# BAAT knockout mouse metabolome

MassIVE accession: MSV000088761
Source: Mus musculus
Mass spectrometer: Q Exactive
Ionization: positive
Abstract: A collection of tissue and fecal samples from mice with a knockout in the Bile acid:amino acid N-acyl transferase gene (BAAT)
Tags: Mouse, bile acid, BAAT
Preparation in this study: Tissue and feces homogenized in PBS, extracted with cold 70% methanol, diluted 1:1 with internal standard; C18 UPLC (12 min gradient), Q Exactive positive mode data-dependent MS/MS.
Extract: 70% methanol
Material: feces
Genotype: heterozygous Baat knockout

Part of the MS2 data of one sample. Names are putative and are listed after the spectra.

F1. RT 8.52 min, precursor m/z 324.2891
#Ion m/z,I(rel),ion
324.2891,0.218,precursor
307.2623,0.037,
306.2784,0.032,
264.2670,0.030,
109.1010,0.048,C8H13+
95.0855,0.106,C7H11+
93.0699,0.033,
83.0855,0.028,
81.0698,0.144,C6H9+
79.0542,0.037,
69.0698,0.053,C5H9+
67.0542,0.136,C5H7+
62.0601,1.000,C2H8NO+
55.0545,0.065,C4H7+
F2. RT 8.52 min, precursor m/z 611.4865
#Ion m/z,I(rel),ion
295.2256,0.243,C18H31O3+
279.2316,0.472,C18H31O2+
277.2159,0.318,C18H29O2+
135.1164,0.353,C10H15+
121.1011,0.379,C9H13+
109.1011,0.387,C8H13+
107.0855,0.297,C8H11+
95.0854,0.852,C7H11+
93.0698,0.476,C7H9+
81.0698,1.000,C6H9+
79.0541,0.381,C6H7+
69.0699,0.322,C5H9+
67.0542,0.852,C5H7+
55.0544,0.316,C4H7+
F3. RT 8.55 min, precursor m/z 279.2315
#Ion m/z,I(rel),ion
279.2316,0.483,precursor
261.2214,0.129,C18H29O+ loss of H2O
149.0233,0.317,
135.1162,0.097,C10H15+ loss of C8H16O2
121.1010,0.146,C9H13+ loss of C9H18O2
109.1010,0.314,C8H13+ loss of C10H18O2
107.0853,0.139,C8H11+ loss of C10H20O2
95.0854,0.873,C7H11+ loss of C11H20O2
93.0699,0.160,C7H9+ loss of C11H22O2
81.0698,1.000,C6H9+ loss of C12H22O2
79.0542,0.164,C6H7+
69.0700,0.162,C5H9+
67.0543,0.789,C5H7+
55.0545,0.165,C4H7+
F4. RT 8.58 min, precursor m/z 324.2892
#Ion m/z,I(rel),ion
324.2888,0.192,precursor
307.2603,0.044,
264.2696,0.053,
142.9701,0.030,
109.1012,0.051,C8H13+
95.0854,0.161,C7H11+
93.0698,0.056,C7H9+
83.0853,0.039,
81.0698,0.152,C6H9+
79.0542,0.041,C6H7+
69.0698,0.099,C5H9+
67.0542,0.219,C5H7+
62.0601,1.000,C2H8NO+
55.0544,0.076,C4H7+
F5. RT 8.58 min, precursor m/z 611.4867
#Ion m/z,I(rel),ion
297.2422,0.356,C18H33O3+
279.2314,0.676,C18H31O2+
277.2162,0.548,C18H29O2+
135.1167,0.395,C10H15+
121.1010,0.459,C9H13+
109.1011,0.474,C8H13+
107.0856,0.405,C8H11+
95.0855,1.000,C7H11+
93.0698,0.549,C7H9+
81.0698,0.957,C6H9+
79.0541,0.439,C6H7+
69.0699,0.354,C5H9+
67.0543,0.951,C5H7+
55.0544,0.360,C4H7+
F6. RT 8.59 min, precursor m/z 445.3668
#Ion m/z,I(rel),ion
445.3677,0.107,precursor
427.3566,0.092,C29H47O2+ loss of H2O
205.1225,0.079,C13H17O2+
191.1067,0.061,C12H15O2+
165.0909,1.000,C10H13O2+
163.1116,0.079,C11H15O+
149.0960,0.108,C10H13O+
137.0960,0.052,C9H13O+
97.1013,0.061,C7H13+
95.0855,0.064,C7H11+
83.0854,0.106,C6H11+
81.0697,0.086,C6H9+
69.0698,0.171,C5H9+
55.0544,0.089,C4H7+
F7. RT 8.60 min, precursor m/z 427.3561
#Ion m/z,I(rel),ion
427.3587,0.144,precursor
205.1221,0.125,C13H17O2+
165.0910,1.000,C10H13O2+
149.0961,0.087,C10H13O+
137.0963,0.085,C9H13O+
109.1010,0.081,C8H13+
107.0853,0.067,C8H11+
95.0853,0.103,C7H11+
83.0853,0.141,C6H11+
81.0698,0.089,C6H9+
71.0855,0.054,C5H11+
69.0699,0.315,C5H9+
57.0700,0.067,C4H9+
55.0543,0.133,C4H7+
F8. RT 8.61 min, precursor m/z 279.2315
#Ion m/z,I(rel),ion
279.2308,0.472,precursor
149.0232,0.253,
137.1327,0.113,C10H17+ loss of C8H14O2
123.1163,0.163,C9H15+ loss of C9H16O2
121.1010,0.109,C9H13+ loss of C9H18O2
109.1013,0.263,C8H13+ loss of C10H18O2
95.0854,0.722,C7H11+ loss of C11H20O2
93.0697,0.133,C7H9+ loss of C11H22O2
83.0853,0.114,C6H11+ loss of C12H20O2
81.0698,1.000,C6H9+ loss of C12H22O2
79.0541,0.189,C6H7+
69.0698,0.118,C5H9+
67.0542,0.877,C5H7+
55.0544,0.127,C4H7+
F9. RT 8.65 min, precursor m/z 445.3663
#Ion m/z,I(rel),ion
427.3576,0.122,
205.1228,0.116,
191.1059,0.078,
165.0909,1.000,C10H13O2+
151.0749,0.101,
149.0960,0.114,C10H13O+
137.0958,0.091,C9H13O+
97.1010,0.066,C7H13+
95.0854,0.103,C7H11+
83.0853,0.125,C6H11+
81.0699,0.119,C6H9+
69.0699,0.282,C5H9+
57.0700,0.077,C4H9+
55.0544,0.101,C4H7+
F10. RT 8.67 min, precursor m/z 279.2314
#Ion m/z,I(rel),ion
279.2309,0.449,precursor
219.0558,0.118,
149.0231,0.317,
135.1163,0.105,C10H15+ loss of C8H16O2
123.1164,0.161,C9H15+ loss of C9H16O2
121.1012,0.155,C9H13+ loss of C9H18O2
109.1012,0.260,C8H13+ loss of C10H18O2
107.0852,0.113,C8H11+ loss of C10H20O2
95.0854,0.856,C7H11+ loss of C11H20O2
93.0698,0.230,C7H9+ loss of C11H22O2
91.0541,0.107,C7H7+ loss of C11H24O2
81.0697,0.903,C6H9+ loss of C12H22O2
79.0539,0.122,C6H7+
67.0542,1.000,C5H7+
F11. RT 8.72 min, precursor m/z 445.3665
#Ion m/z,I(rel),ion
427.3546,0.158,C29H47O2+ loss of H2O
205.1202,0.086,
177.0907,0.085,C11H13O2+
165.0907,1.000,C10H13O2+
163.1113,0.139,C11H15O+
149.0961,0.165,C10H13O+
137.0956,0.078,C9H13O+
95.0853,0.125,C7H11+
83.0852,0.178,C6H11+
81.0696,0.151,C6H9+
69.0699,0.325,C5H9+
67.0542,0.096,C5H7+
57.0701,0.115,C4H9+
55.0544,0.188,C4H7+
F12. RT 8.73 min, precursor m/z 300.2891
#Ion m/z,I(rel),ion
300.2892,0.236,precursor
283.2617,0.101,C18H35O2+ loss of NH3
282.2771,0.053,
95.0853,0.049,C7H11+
85.1010,0.042,C6H13+
83.0854,0.059,C6H11+
81.0698,0.064,C6H9+
71.0855,0.068,C5H11+
69.0699,0.032,C5H9+
67.0543,0.042,C5H7+
62.0602,1.000,C2H8NO+
57.0701,0.132,C4H9+
55.0543,0.050,C4H7+
F13. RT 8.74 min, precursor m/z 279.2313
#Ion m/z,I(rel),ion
279.2314,0.536,precursor
261.2205,0.130,C18H29O+ loss of H2O
123.1167,0.180,C9H15+ loss of C9H16O2
121.1011,0.175,C9H13+ loss of C9H18O2
109.1011,0.393,C8H13+ loss of C10H18O2
107.0855,0.132,C8H11+ loss of C10H20O2
95.0854,0.838,C7H11+ loss of C11H20O2
93.0698,0.181,C7H9+ loss of C11H22O2
83.0853,0.133,C6H11+ loss of C12H20O2
81.0698,1.000,C6H9+ loss of C12H22O2
79.0541,0.161,C6H7+
69.0698,0.156,C5H9+
67.0542,0.893,C5H7+
55.0544,0.139,C4H7+
F14. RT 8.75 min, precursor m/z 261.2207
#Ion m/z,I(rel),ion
261.2211,1.000,precursor
243.2100,0.151,C18H27+ loss of H2O
161.1324,0.114,C12H17+ loss of C6H12O
147.1163,0.129,C11H15+ loss of C7H14O
135.1168,0.174,C10H15+ loss of C8H14O
121.1010,0.316,C9H13+ loss of C9H16O
107.0852,0.154,C8H11+ loss of C10H18O
105.0695,0.124,C8H9+ loss of C10H20O
95.0853,0.235,C7H11+ loss of C11H18O
93.0698,0.277,C7H9+ loss of C11H20O
91.0541,0.113,C7H7+ loss of C11H22O
81.0697,0.230,C6H9+ loss of C12H20O
79.0540,0.178,C6H7+ loss of C12H22O
67.0542,0.174,C5H7+ loss of C13H22O
F15. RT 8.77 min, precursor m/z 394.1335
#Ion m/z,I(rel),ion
376.1227,0.624,C15H22NO10+ loss of H2O
358.1115,0.714,C15H20NO9+ loss of 2 H2O
316.1021,0.408,C13H18NO8+ loss of C2H6O3
238.0701,0.405,
196.0604,0.612,C9H10NO4+ loss of C6H14O7
182.0445,0.402,C8H8NO4+
179.0337,1.000,C9H7O4+
178.0498,0.645,C9H8NO3+
151.0388,0.640,C8H7O3+
150.0550,0.521,C8H8NO2+
136.0393,0.250,C7H6NO2+
134.0597,0.240,C8H8NO+
122.0602,0.271,C7H8NO+
106.0651,0.259,C7H8N+
F16. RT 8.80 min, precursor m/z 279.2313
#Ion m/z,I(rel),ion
279.2312,0.482,precursor
261.2206,0.128,C18H29O+ loss of H2O
123.1166,0.183,C9H15+ loss of C9H16O2
121.1010,0.146,C9H13+ loss of C9H18O2
109.1010,0.343,C8H13+ loss of C10H18O2
107.0857,0.153,C8H11+ loss of C10H20O2
95.0853,0.971,C7H11+ loss of C11H20O2
93.0697,0.233,C7H9+ loss of C11H22O2
83.0853,0.127,C6H11+ loss of C12H20O2
81.0697,1.000,C6H9+ loss of C12H22O2
79.0541,0.186,C6H7+
69.0698,0.131,C5H9+
67.0542,0.968,C5H7+
55.0544,0.149,C4H7+
F17. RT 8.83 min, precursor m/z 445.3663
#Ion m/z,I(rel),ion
427.3558,0.115,C29H47O2+ loss of H2O
205.1216,0.138,C13H17O2+
191.1062,0.117,C12H15O2+
175.1112,0.095,C12H15O+
165.0908,1.000,C10H13O2+
149.0961,0.157,C10H13O+
137.0957,0.087,C9H13O+
109.1011,0.108,C8H13+
95.0856,0.107,C7H11+
83.0852,0.156,C6H11+
81.0699,0.242,C6H9+
69.0699,0.441,C5H9+
57.0701,0.130,C4H9+
55.0545,0.198,C4H7+
F18. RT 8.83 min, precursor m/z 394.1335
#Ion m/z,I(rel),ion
376.1233,0.618,C15H22NO10+ loss of H2O
358.1120,0.710,C15H20NO9+ loss of 2 H2O
316.1013,0.305,C13H18NO8+ loss of C2H6O3
298.0909,0.288,C13H16NO7+ loss of C2H8O4
238.0702,0.357,
196.0607,0.461,C9H10NO4+ loss of C6H14O7
182.0444,0.289,C8H8NO4+
179.0335,1.000,C9H7O4+
178.0498,0.571,C9H8NO3+
151.0392,0.513,C8H7O3+
150.0549,0.460,C8H8NO2+
136.0393,0.280,C7H6NO2+
106.0650,0.225,C7H8N+
60.0445,0.233,C2H6NO+
F19. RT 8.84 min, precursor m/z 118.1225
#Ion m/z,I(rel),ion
118.1225,1.000,precursor
106.0258,0.012,
105.0446,0.013,
100.1119,0.488,C6H14N+ loss of H2O
95.0490,0.033,
91.0678,0.012,
74.0963,0.078,C4H12N+ loss of C2H4O
73.0646,0.014,
72.0807,0.311,C4H10N+ loss of C2H6O
62.0298,0.010,
59.0731,0.086,
58.0652,0.090,C3H8N+ loss of C3H8O
55.0544,0.044,C4H7+ loss of C2H9NO
F20. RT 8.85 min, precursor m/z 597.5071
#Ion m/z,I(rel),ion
281.2473,0.790,C18H33O2+
263.2359,0.640,C18H31O+
245.2253,0.379,C18H29+
149.1321,0.289,C11H17+
111.1169,0.372,C8H15+
109.1011,0.519,C8H13+
97.1010,0.835,C7H13+
95.0854,0.737,C7H11+
93.0697,0.288,C7H9+
83.0854,0.773,C6H11+
81.0698,0.930,C6H9+
69.0698,1.000,C5H9+
67.0543,0.414,C5H7+
55.0544,0.659,C4H7+

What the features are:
F1 (324.2891): Lipid NAE 18:2 (C20H37NO2, [M+H]+); chains and positions are not fixed.
F2 (611.4865): Best ion formula, uncertain: C36H67O7+.
Ranked candidates for C36H68O8 [M+H-H2O]+: CCCCCC=CCC(O)C(O)CCCCCCCC(=O)OC(CCCCCCCC(=O)O)C(O)CCCCCCCCO (in silico) 0.07; CCCCCC=CCC(O)C(O)CCCCCCCC(=O)OC(CCCCCCCC(=O)O)C(O)CC(O)CCCCCC (in silico) 0.06; not listed 0.87
F3 (279.2315): The ion is C18H31O2+.
F4 (324.2892): Lipid NAE 18:2 (C20H37NO2, [M+H]+); chains and positions are not fixed.
F5 (611.4867): Best ion formula, uncertain: C36H67O7+.
Ranked candidates for C36H68O8 [M+H-H2O]+: CCCCCC=CCC(O)C(O)CCCCCCCC(=O)OC(CCCCCCCC(=O)O)C(O)CCCCCCCCO (in silico) 0.07; CCCCCC=CCC(O)C(O)CCCCCCCC(=O)OC(CCCCCCCC(=O)O)C(O)CC(O)CCCCCC (in silico) 0.06; not listed 0.87
F6 (445.3668): The ion is C29H49O3+.
F7 (427.3561): The ion is C29H47O2+.
F8 (279.2315): The ion is C18H31O2+. Class: Fatty Acyls.
F9 (445.3663): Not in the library, but it fragments like alpha-TOCHOPHERYL ACETATE (CC(=O)Oc1c(C)c(C)c2c(c1C)CCC(C)(CCCC(C)CCCC(C)CCCC(C)C)O2) offset by -28.0313 = -C2H4. So [M+H]+ of C29H48O3. The scaffold is a hypothesis.
F10 (279.2314): The ion is C18H31O2+.
F11 (445.3665): The ion is C29H49O3+.
F12 (300.2891): [M+H]+ of Palmitoylethanolamide (C18H37NO2); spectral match. CCCCCCCCCCCCCCCC(=O)NCCO Branching and double-bond position are not determined by this spectrum.
F13 (279.2313): The ion is C18H31O2+.
F14 (261.2207): The ion is C18H29O+.
F15 (394.1335): The ion is C15H24NO11+.
F16 (279.2313): The ion is C18H31O2+.
F17 (445.3663): The ion is C29H49O3+.
F18 (394.1335): The ion is C15H24NO11+.
F19 (118.1225): C6H16NO+; most likely C6H15NO as [M+H]+. No structure assigned.
Ranked candidates for C6H15NO [M+H]+: N,N-Diethylethanolamine, CCN(CC)CCO 0.37; 3-(ethylamino)butan-2-ol, CCNC(C)C(C)O 0.07; not listed 0.56
F20 (597.5071): The ion is C36H69O6+. Class: Fatty Acyls.
